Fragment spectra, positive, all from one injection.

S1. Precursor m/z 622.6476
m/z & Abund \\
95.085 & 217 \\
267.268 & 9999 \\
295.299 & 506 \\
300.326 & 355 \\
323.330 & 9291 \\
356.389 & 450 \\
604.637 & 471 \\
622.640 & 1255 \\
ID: Tentative composition C41H84NO2+. RT = 67.5 min.
Peak formulas, by exact mass: 267.268 = C18H35O+; 295.299 = C20H39O+; 323.330 = C22H43O+; 356.389 = C23H50NO+; 604.637 = C41H82NO+

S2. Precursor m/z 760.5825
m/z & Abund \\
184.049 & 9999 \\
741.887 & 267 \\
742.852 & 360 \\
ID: Ion formula C42H83NO8P+; adduct and structure open. RT = 68.8 min

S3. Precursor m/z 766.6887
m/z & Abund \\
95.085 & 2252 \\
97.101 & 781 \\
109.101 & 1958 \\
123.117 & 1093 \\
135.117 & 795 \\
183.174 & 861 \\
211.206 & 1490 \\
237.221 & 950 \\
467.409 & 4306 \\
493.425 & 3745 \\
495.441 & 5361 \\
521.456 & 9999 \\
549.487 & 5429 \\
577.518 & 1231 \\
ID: Level 3: TG 44:1 | C47H88O6 | [M+NH4]+. RT = 68.6 min.
Peak formulas, by exact mass: 95.085 = C7H11+; 97.101 = C7H13+; 109.101 = C8H13+; 123.117 = C9H15+; 135.117 = C10H15+; 183.174 = C12H23O+; 211.206 = C14H27O+; 237.221 = C16H29O+; 467.409 = C29H55O4+; 493.425 = C31H57O4+; 495.441 = C31H59O4+; 521.456 = C33H61O4+; 549.487 = C35H65O4+; 577.518 = C37H69O4+

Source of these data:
Organism or sample type: Homo sapiens
Acquired on: LTQ Orbitrap Velos
Method: lipidomics, positive mode
Treatment: MERS-CoV delta4b mutant infection
Time: 12 hours
Material: Calu-3 2B4 cells
Data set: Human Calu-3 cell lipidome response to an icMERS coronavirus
